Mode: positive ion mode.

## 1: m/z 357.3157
(81.0706, 49%) [C6H9+] (95.0862, 67%) [C7H11+] (107.0861, 40%) [C8H11+] (109.1017, 52%) [C8H13+] (121.1017, 39%) [C9H13+] (123.1169, 30%) [C9H15+] (135.1170, 35%) [C10H15+] (149.1327, 37%) [C11H17+] (339.3049, 61%) [C25H39+ loss of H2O] (357.3157, 100%) [precursor].
Assignment: Composition C25H41O+; not identified further. Observed at 469 s.

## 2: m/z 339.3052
(81.0706, 32%) [C6H9+] (95.0862, 38%) [C7H11+] (107.0861, 21%) [C8H11+] (109.1017, 26%) [C8H13+] (121.1017, 25%) [C9H13+] (149.1328, 22%) [C11H17+] (161.1328, 20%) [C12H17+] (215.1799, 21%) [C16H23+] (229.1957, 19%) [C17H25+] (339.3052, 100%) [precursor].
Assignment: Best ion formula, uncertain: C25H39+. Observed at 475 s.

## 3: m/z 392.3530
(81.0706, 100%) [C6H9+] (93.0706, 51%) [C7H9+] (95.0862, 98%) [C7H11+] (107.0861, 79%) [C8H11+] (109.1018, 59%) [C8H13+] (119.0860, 52%) [C9H11+] (121.1016, 68%) [C9H13+] (135.1171, 40%) [C10H15+] (147.1170, 41%) [C11H15+] (149.1328, 40%) [C11H17+].
Assignment: Composition C25H46NO2+; not identified further. Observed at 476 s.

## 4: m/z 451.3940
(81.0706, 61%) [C6H9+] (85.0655, 56%) [C5H9O+] (93.0706, 35%) [C7H9+] (95.0861, 87%) [C7H11+] (107.0861, 41%) [C8H11+] (109.1015, 41%) [C8H13+] (121.1016, 35%) [C9H13+] (133.1015, 34%) [C10H13+] (135.1171, 32%) [C10H15+] (451.3941, 100%) [precursor].
Assignment: Composition C32H51O+; not identified further. Observed at 484 s.

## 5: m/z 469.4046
(81.0707, 60%) [C6H9+] (85.0655, 73%) [C5H9O+] (93.0705, 36%) [C7H9+] (95.0862, 100%) [C7H11+] (107.0862, 35%) [C8H11+] (109.1019, 48%) [C8H13+] (121.1018, 34%) [C9H13+] (135.1172, 30%) [C10H15+] (149.1327, 33%) [C11H17+] (451.3976, 30%).
Assignment: Composition C32H53O2+; not identified further. This ion alone may not settle the call. Observed at 485 s.

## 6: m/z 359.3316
(81.0707, 44%) [C6H9+] (95.0862, 63%) [C7H11+] (107.0861, 29%) [C8H11+] (109.1018, 48%) [C8H13+] (121.1017, 29%) [C9H13+] (135.1172, 32%) [C10H15+] (149.1328, 31%) [C11H17+] (203.1795, 31%) [C15H23+] (217.1955, 30%) [C16H25+] (359.3313, 100%) [precursor].
Assignment: Composition C25H43O+; not identified further. Observed at 492 s.

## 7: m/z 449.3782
(81.0706, 42%) [C6H9+] (85.0655, 42%) [C5H9O+] (93.0705, 28%) [C7H9+] (95.0862, 70%) [C7H11+] (107.0860, 28%) [C8H11+] (121.1016, 26%) [C9H13+] (133.1015, 25%) [C10H13+] (159.1171, 26%) [C12H15+] (199.1484, 34%) [C15H19+] (449.3785, 100%) [precursor].
Assignment: Composition C32H49O+; not identified further. This ion alone may not settle the call. Observed at 518 s.

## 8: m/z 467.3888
(81.0706, 67%) [C6H9+] (85.0655, 72%) [C5H9O+] (93.0706, 49%) [C7H9+] (95.0862, 100%) [C7H11+] (107.0861, 48%) [C8H11+] (109.1018, 47%) [C8H13+] (121.1016, 41%) [C9H13+] (133.1015, 42%) [C10H13+] (449.3786, 53%) [C32H49O+ loss of H2O] (467.3887, 42%) [precursor].
Assignment: Composition C32H51O2+; not identified further. Likely class: Prenol lipids. Observed at 518 s.

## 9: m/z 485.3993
(81.0706, 73%) [C6H9+] (85.0655, 77%) [C5H9O+] (93.0705, 66%) [C7H9+] (95.0862, 100%) [C7H11+] (107.0862, 48%) [C8H11+] (109.1018, 42%) [C8H13+] (121.1016, 38%) [C9H13+] (133.1014, 34%) [C10H13+] (135.1172, 35%) [C10H15+] (159.1171, 38%) [C12H15+].
Assignment: Ion C32H53O3+, likely [M+H]+ of C32H52O3; structure open. Observed at 518 s.
Chance of each structure for C32H52O3 [M+H]+: CC(=O)OC1CCC2(C)C(CCC3(C)C2CCC2C4C5OCC4(CCC5(C)C)CCC23C)C1(C)C 0.07 | CC(=O)OC1CCC2(C)C3=C(CCC2C1(C)C)C1(C)CCC(C(C)CCC(=O)C(C)C)C1(C)CC3 0.06 | CC(=O)OC1CCC23CC24CCC2(C)C(C(C)CCC(=O)C(C)C)CCC2(C)C4CCC3C1(C)C 0.03 | CC(=O)OC1CC(C)(C)C2CCC3(C)C(CCC4C5C6OCC5(CCC6(C)C)CCC43C)C2(C)C1 0.03 | none of these 0.81

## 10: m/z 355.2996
(81.0707, 100%) [C6H9+] (93.0705, 43%) [C7H9+] (95.0862, 73%) [C7H11+] (107.0860, 61%) [C8H11+] (109.1017, 53%) [C8H13+] (121.1015, 44%) [C9H13+] (135.1171, 47%) [C10H15+] (149.1328, 89%) [C11H17+] (163.1484, 40%) [C12H19+] (355.3006, 50%) [precursor].
Assignment: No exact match. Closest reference: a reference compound, CC(C=O)=CCCC(C)C1CCC(C)C12CC=C(C)C(O)C2 ([M+H-H2O]+ 287.2369), shifted by +68.0626 (+C5H8). That gives C25H39O+. The formula is firmer than the structure. Observed at 519 s.

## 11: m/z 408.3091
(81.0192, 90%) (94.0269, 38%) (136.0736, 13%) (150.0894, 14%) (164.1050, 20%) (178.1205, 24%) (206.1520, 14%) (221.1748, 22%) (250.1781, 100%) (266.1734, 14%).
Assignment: No annotation. Observed at 547 s.

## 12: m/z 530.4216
(81.0706, 78%) [C6H9+] (93.0706, 76%) [C7H9+] (95.0862, 100%) [C7H11+] (105.0705, 38%) [C8H9+] (107.0862, 56%) [C8H11+] (109.1018, 41%) [C8H13+] (119.0860, 34%) [C9H11+] (121.1017, 43%) [C9H13+] (133.1015, 44%) [C10H13+] (135.1171, 36%) [C10H15+].
Assignment: Composition C33H56NO4+; not identified further. Observed at 579 s.

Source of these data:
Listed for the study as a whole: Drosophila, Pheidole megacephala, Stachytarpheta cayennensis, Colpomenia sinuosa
Mass spectrometer: Q Exactive
Material: insect
Method: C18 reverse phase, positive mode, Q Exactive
Extract: methanol-water (4:1)
Latitude and longitude as deposited: 21.62 N, 158.02 W
Dataset: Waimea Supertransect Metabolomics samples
